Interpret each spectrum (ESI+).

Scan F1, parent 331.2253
#1 331.2263=33 <C21H31O3+ precursor>
#2 315.1945=63 <C20H27O3+ (loss of CH4)>
#3 271.2054=52 <C19H27O+ (loss of C2H4O2)>
#4 253.1947=49 <C19H25+ (loss of C2H6O3)>
#5 203.1070=31 <C13H15O2+ (loss of C8H16O)>
#6 189.1266=9 <C13H17O+ (loss of C8H14O2)>
#7 187.1110=43 <C13H15O+ (loss of C8H16O2)>
#8 149.0227=60 <C8H5O3+ (loss of C13H26)>
#9 147.0799=11 <C10H11O+ (loss of C11H20O2)>
#10 119.0696=12 <C5H11O3+>
#11 109.1013=24 <C8H13+>
#12 98.9843=49
#13 95.0857=42 <C7H11+>
#14 95.0336=12
#15 91.0546=100 <C7H7+>
#16 81.0702=24 <C6H9+>
#17 77.0234=74 <C2H5O3+>
#18 76.0261=18
#19 75.0266=35
#20 71.0861=11 <C5H11+>
#21 67.0546=9 <C5H7+>
#22 57.0704=10 <C4H9+>
-> Ion C21H31O3+, likely [M+H]+ of C21H30O3; structure open. Class: Prenol lipids. Retention time: 606 s.

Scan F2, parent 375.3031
#1 375.3030=100 <C28H39+ precursor>
#2 252.1818=5
#3 251.1782=39 <C19H23+ (loss of C9H16)>
#4 250.1702=41
#5 249.1630=70 <C19H21+ (loss of C9H18)>
#6 235.1473=13 <C18H19+ (loss of C10H20)>
#7 234.1399=5
#8 223.1472=16 <C17H19+ (loss of C11H20)>
#9 221.1318=5 <C17H17+ (loss of C11H22)>
#10 211.1470=9 <C16H19+ (loss of C12H20)>
#11 209.1312=13
#12 207.1167=5 <C16H15+ (loss of C12H24)>
#13 197.1325=6 <C15H17+ (loss of C13H22)>
#14 195.1163=9 <C15H15+ (loss of C13H24)>
#15 157.1008=17 <C12H13+>
#16 109.1013=4 <C8H13+>
#17 95.0857=6 <C7H11+>
#18 83.0858=13 <C6H11+>
#19 81.0702=4 <C6H9+>
#20 74.0970=6
#21 69.0704=46 <C5H9+>
#22 57.0705=6 <C4H9+>
-> Composition C28H39+; not identified further. Retention time: 615 s.

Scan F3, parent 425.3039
#1 425.3055=38 <C28H41O3+ precursor>
#2 407.2939=23 <C28H39O2+ (loss of H2O)>
#3 283.1690=15 <C19H23O2+ (loss of C9H18O)>
#4 281.1531=9 <C19H21O2+ (loss of C9H20O)>
#5 265.1589=18 <C19H21O+ (loss of C9H20O2)>
#6 263.1421=9
#7 227.1437=14 <C16H19O+ (loss of C12H22O2)>
#8 173.0963=17 <C12H13O+>
#9 161.1321=9 <C12H17+>
#10 135.1168=15 <C10H15+>
#11 131.0854=23 <C10H11+>
#12 121.1011=9 <C9H13+>
#13 109.1014=18 <C8H13+>
#14 107.0857=10 <C8H11+>
#15 105.0701=22 <C8H9+>
#16 95.0859=25 <C7H11+>
#17 93.0706=13 <C7H9+>
#18 91.0546=15 <C7H7+>
#19 83.0860=57 <C6H11+>
#20 81.0704=32 <C6H9+>
#21 69.0704=100 <C5H9+>
#22 57.0704=9 <C4H9+>
-> Composition C28H41O3+; not identified further. Class: Steroids and steroid derivatives. Retention time: 600 s.

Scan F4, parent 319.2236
#1 319.2230=9 <C18H32NaO3+ precursor>
#2 285.2414=55
#3 256.2136=9
#4 255.2099=28
#5 185.1318=10
#6 174.1355=22
#7 173.1321=100 <C13H17+ (loss of C5H15NaO3)>
#8 159.1167=10 <C12H15+ (loss of C6H17NaO3)>
#9 147.1162=8 <C11H15+ (loss of C7H17NaO3)>
#10 134.1044=8
#11 133.1009=46 <C10H13+ (loss of C8H19NaO3)>
#12 131.0852=14 <C10H11+ (loss of C8H21NaO3)>
#13 123.1168=9 <C9H15+ (loss of C9H17NaO3)>
#14 109.1012=27 <C8H13+>
#15 97.1015=8 <C7H13+>
#16 95.0858=33 <C7H11+>
#17 85.1017=8 <C6H13+>
#18 81.0702=17 <C6H9+>
#19 71.0860=11 <C5H11+>
#20 69.0705=7 <C5H9+>
#21 67.0549=8 <C5H7+>
#22 57.0706=12 <C4H9+>
-> Composition C18H32NaO3+; not identified further. Another ion of the same compound would help confirm this. Retention time: 619 s.

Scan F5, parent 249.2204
#1 249.2207=77 <C17H29O+ precursor>
#2 231.2111=11 <C17H27+ (loss of H2O)>
#3 193.1211=11
#4 161.0956=69
#5 137.0955=100 <C9H13O+ (loss of C8H16)>
#6 133.1003=6 <C10H13+ (loss of C7H16O)>
#7 123.0805=9 <C8H11O+ (loss of C9H18)>
#8 118.0779=29 <C9H10+•>
#9 109.1010=10 <C8H13+ (loss of C9H16O)>
#10 95.0857=36 <C7H11+ (loss of C10H18O)>
#11 93.0700=8 <C7H9+ (loss of C10H20O)>
#12 91.0548=8 <C7H7+ (loss of C10H22O)>
#13 81.0703=12 <C6H9+ (loss of C11H20O)>
#14 73.0133=5
#15 67.0546=12 <C5H7+ (loss of C12H22O)>
-> Composition C17H29O+; not identified further. Retention time: 593 s.

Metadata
Listed for the study as a whole: Bacteria, Fungi
Instrument: Q Exactive Plus
Study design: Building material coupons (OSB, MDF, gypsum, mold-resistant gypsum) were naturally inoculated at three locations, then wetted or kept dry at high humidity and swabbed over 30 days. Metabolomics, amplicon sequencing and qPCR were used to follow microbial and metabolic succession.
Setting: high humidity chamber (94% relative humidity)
Material: building material coupon swab
Dataset: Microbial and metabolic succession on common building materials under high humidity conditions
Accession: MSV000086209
